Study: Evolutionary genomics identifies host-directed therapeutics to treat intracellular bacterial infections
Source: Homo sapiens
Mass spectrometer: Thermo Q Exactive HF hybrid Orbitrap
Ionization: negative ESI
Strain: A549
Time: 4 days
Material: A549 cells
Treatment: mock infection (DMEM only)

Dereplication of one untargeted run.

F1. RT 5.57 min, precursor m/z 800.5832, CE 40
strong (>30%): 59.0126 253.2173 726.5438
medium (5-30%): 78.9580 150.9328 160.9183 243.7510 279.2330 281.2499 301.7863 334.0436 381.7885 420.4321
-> C44H83NO9P-; most likely C42H80NO7P as [M+CH3COO]-. No structure assigned. Likely class: Glycerophospholipids. Estimated probability 0.92.
Peak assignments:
- m/z 78.9580 O3P-
- m/z 253.2173 C16H29O2-
- m/z 279.2330 C18H31O2-
- m/z 726.5438 C41H77NO7P-

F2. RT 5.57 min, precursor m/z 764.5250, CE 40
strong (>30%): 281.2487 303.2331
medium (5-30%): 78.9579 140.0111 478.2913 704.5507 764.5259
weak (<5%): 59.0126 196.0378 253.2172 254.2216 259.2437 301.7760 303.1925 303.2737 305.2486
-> phosphatidylethanolamine; PE 18:1_20:4; C43H76NO8P; [M-H]-. Double-bond positions are not determined.
Peak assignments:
- m/z 140.0111 C2H7NO4P-
- m/z 259.2437 C19H31-
- m/z 281.2487 C18H33O2-
- m/z 303.2331 C20H31O2-
- m/z 764.5259 C43H75NO8P- precursor

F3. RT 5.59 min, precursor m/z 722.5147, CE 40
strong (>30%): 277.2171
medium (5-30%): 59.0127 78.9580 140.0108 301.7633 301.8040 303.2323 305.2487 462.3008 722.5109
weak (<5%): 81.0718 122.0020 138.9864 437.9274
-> C41H73NO7P-; most likely C41H74NO7P as [M-H]-. No structure assigned. Likely class: Glycerophospholipids. Estimated probability 0.98.
Peak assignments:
- m/z 78.9580 O3P-
- m/z 140.0108 C2H7NO4P-
- m/z 277.2171 C18H29O2-
- m/z 303.2323 C20H31O2-
- m/z 305.2487 C20H33O2-
- m/z 722.5109 C41H73NO7P- precursor

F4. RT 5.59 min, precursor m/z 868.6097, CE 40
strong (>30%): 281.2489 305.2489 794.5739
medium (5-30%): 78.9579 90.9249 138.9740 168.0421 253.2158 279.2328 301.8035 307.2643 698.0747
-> [M+CH3COO]- of PC 18:1_20:3, C46H84NO8P (rule-based lipid annotation). Chain lengths come from the fragments; sn-positions and double-bond positions are open.
Peak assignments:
- m/z 168.0421 C4H11NO4P-
- m/z 279.2328 C18H31O2-
- m/z 281.2489 C18H33O2-
- m/z 305.2489 C20H33O2-
- m/z 307.2643 C20H35O2-

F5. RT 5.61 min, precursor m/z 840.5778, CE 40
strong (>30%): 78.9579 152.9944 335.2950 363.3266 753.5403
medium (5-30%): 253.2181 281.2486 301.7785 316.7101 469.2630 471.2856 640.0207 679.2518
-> Level 3: PS 40:3 | C46H84NO10P | [M-H]-. Sum composition; the individual chains are not resolved.
Peak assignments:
- m/z 281.2486 C18H33O2-
- m/z 335.2950 C22H39O2-
- m/z 363.3266 C24H43O2-

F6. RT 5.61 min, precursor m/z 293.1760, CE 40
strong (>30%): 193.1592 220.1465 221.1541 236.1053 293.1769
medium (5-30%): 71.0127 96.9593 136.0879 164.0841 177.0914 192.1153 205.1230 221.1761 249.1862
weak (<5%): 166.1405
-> Precursor ion composition C17H25O4-; no structure assigned.
Peak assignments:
- m/z 177.0914 C11H13O2-
- m/z 192.1153 C12H16O2-•
- m/z 193.1592 C13H21O-
- m/z 205.1230 C13H17O2-
- m/z 220.1465 C14H20O2-•
- m/z 221.1541 C14H21O2-
- m/z 236.1053 C13H16O4-•
- m/z 249.1862 C16H25O2-
- m/z 293.1769 C17H25O4- precursor

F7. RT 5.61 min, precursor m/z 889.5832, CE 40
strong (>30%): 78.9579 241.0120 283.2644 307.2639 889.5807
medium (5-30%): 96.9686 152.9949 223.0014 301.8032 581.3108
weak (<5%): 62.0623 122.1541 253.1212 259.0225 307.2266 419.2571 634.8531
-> Head-group and chain ions give phosphatidylinositol: PI 18:0_20:2, C47H87O13P, [M-H]-.
Peak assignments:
- m/z 96.9686 H2O4P-
- m/z 152.9949 C3H6O5P-
- m/z 223.0014 C6H8O7P-
- m/z 241.0120 C6H10O8P-
- m/z 259.0225 C6H12O9P-
- m/z 283.2644 C18H35O2-
- m/z 307.2266 C19H31O3-
- m/z 307.2639 C20H35O2-
- m/z 419.2571 C21H40O6P-
- m/z 581.3108 C27H50O11P-
- m/z 889.5807 C47H86O13P- precursor

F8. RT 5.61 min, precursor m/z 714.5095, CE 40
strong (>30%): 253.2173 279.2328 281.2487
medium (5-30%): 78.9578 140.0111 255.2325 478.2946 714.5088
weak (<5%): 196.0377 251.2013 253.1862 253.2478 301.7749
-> phosphatidylethanolamine; PE 16:1_18:1; C39H74NO8P; [M-H]-.
Peak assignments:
- m/z 140.0111 C2H7NO4P-
- m/z 251.2013 C16H27O2-
- m/z 253.2173 C16H29O2-
- m/z 255.2325 C16H31O2-
- m/z 279.2328 C18H31O2-
- m/z 281.2487 C18H33O2-
- m/z 478.2946 C23H45NO7P-
- m/z 714.5088 C39H73NO8P- precursor

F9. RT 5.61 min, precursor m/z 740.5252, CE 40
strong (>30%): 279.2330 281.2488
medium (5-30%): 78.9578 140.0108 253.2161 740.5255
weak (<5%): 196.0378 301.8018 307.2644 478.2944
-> Lipid: PE 18:1_18:2 (C41H76NO8P, [M-H]-).
Peak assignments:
- m/z 140.0108 C2H7NO4P-
- m/z 253.2161 C16H29O2-
- m/z 279.2330 C18H31O2-
- m/z 281.2488 C18H33O2-
- m/z 740.5255 C41H75NO8P- precursor

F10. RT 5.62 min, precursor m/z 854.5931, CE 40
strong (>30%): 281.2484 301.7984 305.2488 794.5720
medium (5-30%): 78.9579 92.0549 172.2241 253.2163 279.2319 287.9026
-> Head-group and chain ions give phosphatidylcholine: PC 18:1_20:3, C46H84NO8P, [M+HCOO]-.
Peak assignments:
- m/z 253.2163 C16H29O2-
- m/z 279.2319 C18H31O2-
- m/z 281.2484 C18H33O2-
- m/z 305.2488 C20H33O2-
- m/z 794.5720 C45H81NO8P-

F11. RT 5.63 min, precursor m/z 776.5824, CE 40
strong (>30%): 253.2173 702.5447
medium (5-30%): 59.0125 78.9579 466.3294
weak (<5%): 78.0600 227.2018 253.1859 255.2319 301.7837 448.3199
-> C42H83NO9P-; most likely C40H80NO7P as [M+CH3COO]-. No structure assigned. Likely class: Glycerophospholipids. Estimated probability 1.00.
Peak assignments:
- m/z 253.2173 C16H29O2-
- m/z 466.3294 C23H49NO6P-
- m/z 702.5447 C39H77NO7P-

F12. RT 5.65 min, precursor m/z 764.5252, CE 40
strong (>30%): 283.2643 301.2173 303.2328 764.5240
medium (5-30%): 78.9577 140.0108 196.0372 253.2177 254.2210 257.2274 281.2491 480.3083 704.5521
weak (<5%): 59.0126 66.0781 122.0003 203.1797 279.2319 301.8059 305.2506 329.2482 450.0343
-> Fragments are those of a phosphatidylethanolamine. Mass fits PE 18:0_20:5, C43H76NO8P, as [M-H]-.
Peak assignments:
- m/z 140.0108 C2H7NO4P-
- m/z 196.0372 C5H11NO5P-
- m/z 253.2177 C16H29O2-
- m/z 257.2274 C19H29-
- m/z 281.2491 C18H33O2-
- m/z 283.2643 C18H35O2-
- m/z 301.2173 C20H29O2-
- m/z 303.2328 C20H31O2-
- m/z 480.3083 C23H47NO7P-
- m/z 764.5240 C43H75NO8P- precursor
